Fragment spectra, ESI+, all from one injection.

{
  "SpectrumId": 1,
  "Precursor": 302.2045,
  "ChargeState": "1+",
  "peaks": [[69.070, 3], [70.066, 10, "C4H8N+"], [84.082, 3], [86.061, 1], [86.097, 100, "C5H12N+"], [87.100, 5], [102.091, 4, "C5H12NO+"], [110.072, 1], [112.087, 10, "C5H10N3+"], [117.033, 3], [120.058, 2], [120.080, 3], [123.116, 3], [124.118, 1], [129.101, 3], [132.101, 26, "C6H14NO2+"], [133.105, 2], [142.122, 2], [143.118, 73, "C7H15N2O+"], [144.120, 4], [145.027, 12], [145.049, 5, "C6H9O4+"], [149.060, 2], [157.134, 2], [159.091, 1], [163.113, 1], [170.061, 1], [171.112, 6, "C8H15N2O2+"], [177.054, 20], [189.122, 12, "C8H17N2O3+"], [190.126, 1], [202.107, 6, "C9H16NO4+"], [216.124, 1], [284.183, 1]]
}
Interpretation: C14H28N3O4+; most likely C14H27N3O4 as [M+H]+. No structure assigned. Retention time: 197 s.

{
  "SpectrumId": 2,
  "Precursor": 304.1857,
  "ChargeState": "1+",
  "peaks": [[70.066, 39, "C4H8N+"], [72.082, 13], [74.063, 10], [84.044, 10, "C4H6NO+"], [84.081, 95, "C5H10N+"], [85.085, 8], [86.097, 42, "C5H12N+"], [101.071, 8, "C4H9N2O+"], [110.071, 100, "C5H8N3+"], [111.076, 9], [112.085, 23], [113.071, 24, "C5H9N2O+"], [115.087, 17, "C5H11N2O+"], [116.070, 24, "C5H10NO2+"], [120.080, 33, "C8H10N+"], [126.092, 8, "C7H12NO+"], [127.087, 11, "C6H11N2O+"], [129.102, 90], [130.088, 11], [132.102, 10, "C6H14NO2+"], [136.076, 15, "C8H10NO+"], [139.088, 10], [141.101, 12, "C7H13N2O+"], [143.119, 17, "C7H15N2O+"], [144.101, 20, "C7H14NO2+"], [145.097, 28, "C6H13N2O2+"], [156.075, 11], [157.107, 12], [158.092, 8, "C6H12N3O2+"], [169.133, 9, "C9H17N2O+"], [175.117, 9], [185.104, 10], [195.088, 11, "C10H13NO3+•"], [197.101, 9], [225.096, 11], [240.136, 14]]
}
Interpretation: C13H26N3O5+; most likely C13H25N3O5 as [M+H]+. No structure assigned. Retention time: 148 s.
Ranked candidates for C13H25N3O5 [M+H]+: Thr-Ala-Leu, CC(C)CC(NC(=O)C(C)NC(=O)C(N)C(C)O)C(=O)O 0.07; Thr-Ala-Ile, CCC(C)C(NC(=O)C(C)NC(=O)C(N)C(C)O)C(=O)O 0.06; not listed 0.87

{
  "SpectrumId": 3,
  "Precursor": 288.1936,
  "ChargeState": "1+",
  "peaks": [[70.067, 11], [72.082, 66], [73.085, 3], [84.046, 5, "C4H6NO+"], [84.081, 5, "C5H10N+"], [86.097, 93, "C5H12N+"], [87.100, 5], [97.064, 3], [110.072, 10, "C5H8N3+"], [112.089, 3], [116.070, 11, "C5H10NO2+"], [118.067, 3], [118.087, 25, "C5H12NO2+"], [120.082, 3], [123.118, 3], [128.109, 3], [129.102, 100], [130.065, 5, "C9H8N+"], [130.103, 7], [132.103, 29], [133.105, 4], [135.050, 3], [136.073, 3], [143.118, 52, "C7H15N2O+"], [144.120, 5], [149.061, 4], [156.075, 6], [157.100, 5], [159.090, 4], [167.028, 3], [171.111, 5], [175.110, 15, "C10H13N3+•"], [183.153, 3], [189.124, 18, "C8H17N2O3+"], [199.085, 3], [227.114, 3]]
}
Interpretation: C13H26N3O4+; most likely C13H25N3O4 as [M+H]+. No structure assigned. Retention time: 176 s.
Ranked candidates for C13H25N3O4 [M+H]+: Gly-Ile-Val, CCC(C)C(NC(=O)CN)C(=O)NC(C(=O)O)C(C)C 0.07; Gly-Val-Ile, CCC(C)C(NC(=O)C(NC(=O)CN)C(C)C)C(=O)O 0.06; not listed 0.87

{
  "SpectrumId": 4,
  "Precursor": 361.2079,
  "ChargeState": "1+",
  "peaks": [[70.067, 28], [72.083, 15], [74.062, 9], [84.044, 14, "C4H6NO+"], [84.081, 64, "C5H10N+"], [86.098, 24], [110.071, 44, "C5H8N3+"], [112.086, 8], [115.086, 7, "C5H11N2O+"], [116.070, 9, "C5H10NO2+"], [119.082, 10, "C4H11N2O2+"], [120.081, 6, "C8H10N+"], [124.039, 8, "C6H6NO2+"], [124.076, 6, "C7H10NO+"], [129.102, 100], [130.050, 7, "C5H8NO3+"], [130.103, 6], [136.076, 16, "C8H10NO+"], [141.103, 8, "C7H13N2O+"], [155.083, 6], [155.118, 9, "C8H15N2O+"], [156.077, 6, "C6H10N3O2+"], [159.113, 19, "C7H15N2O2+"], [166.060, 6, "C7H8N3O2+"], [169.098, 8, "C8H13N2O2+"], [175.115, 9], [184.096, 7, "C9H14NO3+"], [185.101, 6], [187.108, 7, "C8H15N2O3+"], [197.129, 11, "C10H17N2O2+"], [232.142, 7], [235.118, 9, "C10H19O6+"], [239.152, 7], [242.151, 7, "C11H20N3O3+"], [243.131, 6, "C6H19N4O6+"], [325.177, 8]]
}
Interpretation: Ion formula C15H29N4O6+; adduct and structure open. Another ion of the same compound would help confirm this. Retention time: 146 s.

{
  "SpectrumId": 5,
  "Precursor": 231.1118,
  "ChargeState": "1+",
  "peaks": [[115.054, 1], [117.058, 2], [118.065, 4, "C8H8N+"], [130.065, 16, "C9H8N+ indolylmethyl (quinolinium)"], [131.069, 2], [141.069, 2], [142.065, 2, "C10H8N+"], [143.073, 36, "C10H9N+•"], [144.079, 10], [146.059, 9, "C9H8NO+"], [154.065, 12, "C11H8N+"], [155.069, 2], [156.080, 9, "C11H10N+"], [157.088, 11, "C11H11N+•"], [158.096, 100, "C11H12N+"], [159.099, 9], [167.072, 4], [168.080, 27, "C12H10N+"], [169.086, 6], [170.060, 2], [170.094, 2], [172.074, 2], [188.070, 4, "C11H10NO2+"], [196.075, 2, "C13H10NO+"], [214.086, 3, "C13H12NO2+"]]
}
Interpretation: [M+H]+ of Tetrahydroharman-3-carboxylic acid (C13H14N2O2); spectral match. CC1NC(C(=O)O)Cc2c1[nH]c1ccccc21 A positional isomer or stereoisomer could give the same spectrum. Retention time: 162 s.

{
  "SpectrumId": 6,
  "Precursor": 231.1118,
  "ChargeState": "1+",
  "peaks": [[74.024, 1, "C2H4NO2+"], [115.054, 1], [117.059, 2], [118.065, 5, "C8H8N+"], [129.069, 1], [130.065, 17, "C9H8N+ indolylmethyl (quinolinium)"], [131.070, 2], [132.081, 1], [141.070, 1], [142.065, 2, "C10H8N+"], [143.073, 40, "C10H9N+•"], [144.079, 11], [146.059, 9, "C9H8NO+"], [154.065, 12, "C11H8N+"], [155.070, 2], [156.080, 11, "C11H10N+"], [157.088, 12, "C11H11N+•"], [158.096, 100, "C11H12N+"], [159.099, 10], [167.072, 4], [168.080, 28, "C12H10N+"], [169.085, 6], [170.060, 2], [170.095, 2], [172.075, 2], [188.070, 3, "C11H10NO2+"], [196.075, 2, "C13H10NO+"], [214.085, 3, "C13H12NO2+"]]
}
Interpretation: Level 2: Tetrahydroharman-3-carboxylic acid | C13H14N2O2 | [M+H]+ | CC1NC(C(=O)O)Cc2c1[nH]c1ccccc21 Stereochemistry is not determined. Retention time: 163 s.

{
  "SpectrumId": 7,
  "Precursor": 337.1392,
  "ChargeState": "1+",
  "peaks": [[84.081, 12], [110.072, 8], [118.065, 13, "C8H8N+"], [120.079, 5], [129.102, 12], [130.065, 24, "C9H8N+"], [132.081, 21, "C9H10N+"], [142.050, 27, "C6H8NO3+"], [143.073, 5], [144.081, 37, "C10H10N+"], [145.083, 7], [146.060, 86, "C9H8NO+"], [147.062, 9], [156.081, 26, "C11H10N+"], [158.089, 5], [159.090, 6], [160.075, 5, "C10H10NO+"], [168.081, 14, "C12H10N+"], [169.080, 4], [170.058, 15, "C8H10O4+•"], [172.062, 4], [183.092, 13, "C12H11N2+"], [184.075, 5, "C12H10NO+"], [185.105, 4], [186.113, 4], [188.070, 100, "C11H10NO2+"], [189.073, 14], [190.074, 7], [202.086, 6, "C12H12NO2+"], [210.092, 6, "C14H12NO+"], [212.071, 4, "C13H10NO2+"], [228.099, 10], [229.098, 25, "C13H13N2O2+"], [246.112, 7, "C14H16NO3+"], [273.122, 10, "C15H17N2O3+"], [302.103, 19, "C16H16NO5+"]]
}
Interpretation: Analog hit: 1-beta-D-Glucopyranosyl-L-tryptophan | NC(Cc1cn(C2OC(CO)C(O)C(O)C2O)c2ccccc12)C(=O)O | [M+H]+ | delta -30.0106 | -CH2O. Likely C16H20N2O6, observed as [M+H]+. The formula is firmer than the structure. Retention time: 143 s.

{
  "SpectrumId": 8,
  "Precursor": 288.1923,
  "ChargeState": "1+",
  "peaks": [[70.067, 2], [72.082, 34], [73.086, 1], [84.080, 1], [86.097, 13, "C5H12N+"], [87.100, 2], [110.072, 3], [116.071, 2], [120.081, 2], [129.103, 100], [130.105, 6], [132.102, 9, "C6H14NO2+"], [143.119, 4], [157.098, 5, "C7H13N2O2+"]]
}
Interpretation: C13H26N3O4+; most likely C13H25N3O4 as [M+H]+. No structure assigned. Retention time: 175 s.
Ranked candidates for C13H25N3O4 [M+H]+: Gly-Val-Leu, CC(C)CC(NC(=O)C(NC(=O)CN)C(C)C)C(=O)O 0.32; Gly-Val-Ile, CCC(C)C(NC(=O)C(NC(=O)CN)C(C)C)C(=O)O 0.07; not listed 0.61

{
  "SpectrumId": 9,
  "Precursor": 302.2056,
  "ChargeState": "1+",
  "peaks": [[69.069, 3], [70.066, 21, "C4H8N+"], [81.071, 4], [84.080, 6, "C5H10N+"], [86.096, 100, "C5H12N+"], [87.099, 5], [102.090, 5], [110.071, 6, "C5H8N3+"], [112.086, 14, "C5H10N3+"], [117.033, 3], [120.058, 14, "C8H8O+•"], [120.080, 5, "C8H10N+"], [122.054, 4], [123.116, 11], [124.117, 2], [129.102, 4], [132.101, 35, "C6H14NO2+"], [133.100, 3], [142.121, 3], [143.117, 72, "C7H15N2O+"], [144.120, 5], [145.027, 19], [145.049, 16, "C6H9O4+"], [149.060, 4], [159.090, 4], [170.061, 3], [171.112, 4, "C8H15N2O2+"], [177.053, 29], [186.089, 2], [189.122, 14, "C8H17N2O3+"], [202.107, 19, "C9H16NO4+"], [220.167, 3], [238.180, 25], [239.185, 3], [256.190, 27], [257.195, 4]]
}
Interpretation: C14H28N3O4+; most likely C14H27N3O4 as [M+H]+. No structure assigned. Retention time: 199 s.

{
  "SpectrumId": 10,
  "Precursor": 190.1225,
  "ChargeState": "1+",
  "peaks": [[91.055, 10, "C7H7+"], [103.055, 12, "C8H7+"], [104.061, 7], [105.069, 5, "C8H9+"], [115.054, 4, "C9H7+"], [117.063, 5], [118.065, 67, "C8H8N+"], [119.073, 100, "C8H9N+•"], [120.079, 21], [130.064, 3], [132.081, 5, "C9H10N+"], [136.953, 4], [143.071, 9], [144.081, 5, "C10H10N+"], [156.081, 11, "C11H10N+"], [157.087, 11, "C11H11N+•"], [172.112, 10, "C12H14N+"], [173.116, 4], [190.124, 7, "C12H16NO+ precursor"]]
}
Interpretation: Ion formula C12H16NO+; adduct and structure open. Possibly formed in the source. Retention time: 139 s.

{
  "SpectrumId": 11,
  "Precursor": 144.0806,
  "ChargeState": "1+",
  "peaks": [[91.055, 26, "C7H7+"], [115.055, 49, "C9H7+"], [116.060, 11], [117.058, 54, "C8H7N+•"], [118.064, 7], [127.052, 7], [128.051, 17], [129.058, 5], [142.064, 24], [144.080, 100, "C10H10N+ precursor"]]
}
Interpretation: Ion formula C10H10N+; adduct and structure open. Retention time: 140 s.

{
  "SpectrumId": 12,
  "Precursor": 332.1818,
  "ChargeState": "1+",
  "peaks": [[70.066, 31, "C4H8N+"], [72.081, 17, "C4H10N+"], [74.061, 20], [84.045, 27, "C4H6NO+"], [84.082, 76, "C5H10N+"], [86.097, 50, "C5H12N+"], [102.055, 54, "C4H8NO2+"], [110.071, 72, "C5H8N3+"], [112.081, 11], [115.087, 9, "C5H11N2O+"], [116.071, 17, "C5H10NO2+"], [120.081, 21, "C8H10N+"], [127.088, 11], [129.102, 88], [130.086, 100, "C6H12NO2+"], [132.102, 32, "C6H14NO2+"], [136.076, 26, "C8H10NO+"], [141.011, 21], [141.100, 7], [142.085, 20, "C7H12NO2+"], [155.082, 18, "C7H11N2O2+"], [156.076, 8, "C6H10N3O2+"], [157.099, 15], [169.007, 12], [169.098, 10, "C8H13N2O2+"], [169.134, 12, "C9H17N2O+"], [173.092, 44, "C7H13N2O3+"], [175.109, 34, "C7H15N2O3+"], [185.097, 9, "C13H13O+"], [187.107, 33, "C8H15N2O3+"], [187.144, 9, "C9H19N2O2+"], [197.128, 17, "C10H17N2O2+"], [217.117, 17, "C9H17N2O4+"], [226.156, 9, "C11H20N3O2+"], [233.150, 12, "C10H21N2O4+"], [243.135, 14, "C11H19N2O4+"]]
}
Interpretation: C14H26N3O6+; most likely C14H25N3O6 as [M+H]+. No structure assigned. Retention time: 150 s.

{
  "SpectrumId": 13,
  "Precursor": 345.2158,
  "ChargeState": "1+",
  "peaks": [[70.068, 6], [72.082, 19], [84.083, 11], [86.098, 20], [110.072, 12, "C5H8N3+"], [115.087, 7, "C5H11N2O+"], [116.070, 6, "C5H10NO2+"], [120.081, 11, "C8H10N+"], [124.078, 4], [127.087, 16, "C6H11N2O+"], [129.103, 16], [132.103, 7, "C6H14NO2+"], [136.077, 5], [141.104, 11], [142.087, 28, "C7H12NO2+"], [143.089, 4], [146.061, 17, "C9H8NO+"], [152.073, 5], [155.119, 5, "C8H15N2O+"], [159.093, 11], [159.114, 8, "C7H15N2O2+"], [166.088, 15], [169.098, 16, "C8H13N2O2+"], [170.083, 6], [183.114, 5, "C9H15N2O2+"], [186.127, 4, "C13H16N+"], [187.109, 100, "C11H13N3+•"], [188.072, 39, "C11H10NO2+"], [188.112, 10], [189.074, 5], [201.125, 17, "C9H17N2O3+"], [205.099, 9], [212.092, 15, "C10H14NO4+"], [215.104, 4], [229.120, 11, "C13H15N3O+•"], [246.149, 5]]
}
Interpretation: C15H29N4O5+; most likely C15H28N4O5 as [M+H]+. No structure assigned. Retention time: 180 s.
Ranked candidates for C15H28N4O5 [M+H]+: Val-Asn-Leu, CC(C)CC(NC(=O)C(CC(N)=O)NC(=O)C(N)C(C)C)C(=O)O 0.09; Val-Asn-Ile, CCC(C)C(NC(=O)C(CC(N)=O)NC(=O)C(N)C(C)C)C(=O)O 0.09; not listed 0.82

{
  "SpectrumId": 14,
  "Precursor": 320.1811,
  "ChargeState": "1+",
  "peaks": [[70.065, 5, "C4H8N+"], [72.082, 7, "C4H10N+"], [74.062, 23], [84.045, 9, "C4H6NO+"], [84.082, 6], [86.097, 26, "C5H12N+"], [98.060, 15, "C5H8NO+"], [99.056, 6, "C4H7N2O+"], [110.071, 13, "C5H8N3+"], [110.099, 5], [116.070, 53, "C5H10NO2+"], [117.033, 6, "C8H5O+"], [117.066, 6, "C4H9N2O2+"], [127.051, 5, "C5H7N2O2+"], [128.108, 7, "C7H14NO+"], [129.102, 14], [132.101, 72, "C6H14NO2+"], [143.082, 22, "C6H11N2O2+"], [143.117, 8, "C7H15N2O+"], [144.081, 11, "C10H10N+"], [145.028, 39, "C9H5O2+"], [146.061, 7, "C9H8NO+"], [149.062, 7], [155.116, 9], [156.081, 5, "C11H10N+"], [161.092, 86, "C6H13N2O3+"], [162.095, 5], [168.082, 5], [171.075, 5], [173.128, 65, "C8H17N2O2+"], [177.055, 100, "C10H9O3+"], [183.095, 7], [189.086, 18, "C7H13N2O4+"], [201.122, 11, "C9H17N2O3+"], [219.134, 63, "C9H19N2O4+"], [220.136, 5]]
}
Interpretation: C13H26N3O6+; most likely C13H25N3O6 as [M+H]+. No structure assigned. Retention time: 141 s.

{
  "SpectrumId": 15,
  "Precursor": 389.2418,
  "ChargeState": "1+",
  "peaks": [[70.067, 14], [72.082, 17], [84.082, 17, "C5H10N+"], [86.097, 100, "C5H12N+"], [87.102, 7], [102.056, 5, "C4H8NO2+"], [110.072, 15, "C5H8N3+"], [112.085, 5], [116.072, 14, "C5H10NO2+"], [120.045, 7, "C7H6NO+"], [120.082, 30, "C8H10N+"], [129.104, 41], [130.088, 7], [131.086, 4, "C10H11+"], [136.077, 20, "C8H10NO+"], [141.066, 6, "C6H9N2O2+"], [141.103, 5, "C7H13N2O+"], [143.119, 65, "C7H15N2O+"], [156.076, 4, "C6H10N3O2+"], [159.079, 8], [166.087, 6, "C9H12NO2+"], [171.114, 23, "C8H15N2O2+"], [171.150, 17, "C9H19N2O+"], [173.128, 4, "C8H17N2O2+"], [185.166, 10, "C10H21N2O+"], [186.092, 6, "C12H12NO+"], [188.072, 4, "C11H10NO2+"], [189.124, 6, "C8H17N2O3+"], [196.134, 5, "C11H18NO2+"], [199.110, 5], [199.146, 9, "C10H19N2O2+"], [214.140, 4], [219.138, 9, "C14H19O2+"], [230.129, 8], [231.114, 11], [240.137, 9]]
}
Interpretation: C17H33N4O6+; most likely C17H32N4O6 as [M+H]+. No structure assigned. Retention time: 178 s.

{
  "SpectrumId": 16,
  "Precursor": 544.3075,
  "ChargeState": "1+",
  "peaks": [[72.082, 6, "C4H10N+"], [86.097, 47, "C5H12N+"], [101.071, 5, "C4H9N2O+"], [115.050, 9, "C4H7N2O2+"], [129.102, 6], [130.050, 30, "C5H8NO3+"], [143.118, 78, "C7H15N2O+"], [144.121, 6], [147.076, 100, "C5H11N2O3+"], [148.079, 6], [170.044, 11, "C7H8NO4+"], [171.113, 98, "C8H15N2O2+"], [172.115, 10], [183.112, 5, "C9H15N2O2+"], [185.164, 6, "C10H21N2O+"], [186.087, 8, "C7H12N3O3+"], [187.071, 30, "C7H11N2O4+"], [204.097, 77, "C7H14N3O4+"], [205.100, 6], [228.134, 19, "C10H18N3O3+"], [239.174, 4, "C13H23N2O2+"], [243.108, 8], [244.092, 14, "C9H14N3O5+"], [257.160, 5, "C11H21N4O3+"], [261.118, 92, "C9H17N4O5+"], [262.122, 11], [284.196, 15, "C14H26N3O3+"], [285.155, 10], [298.175, 4, "C14H24N3O4+"], [299.172, 8], [341.217, 12], [370.244, 5], [374.202, 74, "C15H28N5O6+"], [375.205, 15], [398.239, 7, "C18H32N5O5+"], [544.308, 21, "C23H42N7O8+ precursor"]]
}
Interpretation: C23H42N7O8+; most likely C23H41N7O8 as [M+H]+. No structure assigned. Retention time: 157 s.

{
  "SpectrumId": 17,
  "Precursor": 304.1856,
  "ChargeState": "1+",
  "peaks": [[70.065, 16, "C4H8N+"], [72.082, 11, "C4H10N+"], [74.061, 19], [84.045, 16, "C4H6NO+"], [84.081, 43, "C5H10N+"], [86.097, 43, "C5H12N+"], [100.075, 16, "C5H10NO+"], [101.071, 23, "C4H9N2O+"], [102.056, 7, "C4H8NO2+"], [110.071, 100, "C5H8N3+"], [112.088, 7], [113.071, 15, "C5H9N2O+"], [116.070, 11, "C5H10NO2+"], [120.081, 10, "C8H10N+"], [127.087, 10, "C6H11N2O+"], [129.103, 53], [130.066, 6], [132.077, 6, "C4H10N3O2+"], [132.102, 41, "C6H14NO2+"], [136.076, 11, "C8H10NO+"], [141.105, 6], [145.097, 79, "C6H13N2O2+"], [146.101, 6], [155.081, 6, "C7H11N2O2+"], [156.075, 9], [169.135, 7, "C9H17N2O+"], [173.090, 12], [187.144, 8, "C9H19N2O2+"], [195.089, 7], [197.130, 9, "C10H17N2O2+"], [203.139, 8, "C9H19N2O3+"], [221.104, 6], [223.153, 6, "C10H23O5+"], [231.123, 10, "C11H19O5+"], [233.148, 15, "C10H21N2O4+"], [269.161, 7]]
}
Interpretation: C13H26N3O5+; most likely C13H25N3O5 as [M+H]+. No structure assigned. Retention time: 147 s.
Ranked candidates for C13H25N3O5 [M+H]+: Thr-Ala-Leu, CC(C)CC(NC(=O)C(C)NC(=O)C(N)C(C)O)C(=O)O 0.07; Thr-Ala-Ile, CCC(C)C(NC(=O)C(C)NC(=O)C(N)C(C)O)C(=O)O 0.06; not listed 0.87

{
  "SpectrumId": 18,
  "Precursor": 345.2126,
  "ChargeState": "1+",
  "peaks": [[70.066, 12], [72.082, 23], [84.081, 13, "C5H10N+"], [86.097, 67, "C5H12N+"], [87.057, 10], [88.040, 8, "C3H6NO2+"], [98.024, 11, "C4H4NO2+"], [99.091, 8, "C5H11N2+"], [110.071, 30, "C5H8N3+"], [116.071, 29, "C5H10NO2+"], [120.080, 21, "C8H10N+"], [124.077, 11, "C7H10NO+"], [127.086, 56, "C6H11N2O+"], [128.090, 7], [129.102, 25], [132.102, 18, "C6H14NO2+"], [141.102, 100, "C7H13N2O+"], [142.106, 7], [152.070, 47, "C8H10NO2+"], [153.055, 13, "C8H9O3+"], [155.119, 9, "C8H15N2O+"], [156.102, 39, "C8H14NO2+"], [157.100, 7], [164.034, 9, "C8H6NO3+"], [169.097, 47, "C8H13N2O2+"], [173.092, 11, "C7H13N2O3+"], [183.114, 21, "C9H15N2O2+"], [185.081, 17, "C9H13O4+"], [186.124, 91, "C8H16N3O2+"], [187.126, 11], [198.075, 19, "C9H12NO4+"], [200.138, 9], [201.124, 96, "C9H17N2O3+"], [202.126, 9], [215.102, 8, "C9H15N2O4+"], [311.159, 10]]
}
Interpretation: C15H29N4O5+; most likely C15H28N4O5 as [M+H]+. No structure assigned. Retention time: 172 s.
Ranked candidates for C15H28N4O5 [M+H]+: Asn-Val-Leu, CC(C)CC(NC(=O)C(NC(=O)C(N)CC(N)=O)C(C)C)C(=O)O 0.19; Asn-Val-Ile, CCC(C)C(NC(=O)C(NC(=O)C(N)CC(N)=O)C(C)C)C(=O)O 0.05; not listed 0.76

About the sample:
Source given for the study: food metagenome
Mass spectrometer: maXis
Preparation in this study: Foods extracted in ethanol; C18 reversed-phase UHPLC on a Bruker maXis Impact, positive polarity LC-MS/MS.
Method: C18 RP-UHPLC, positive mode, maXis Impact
Dose: 1x dilution
Material: food
Extract: ethanol
Study: FOOD Project - Plate 1
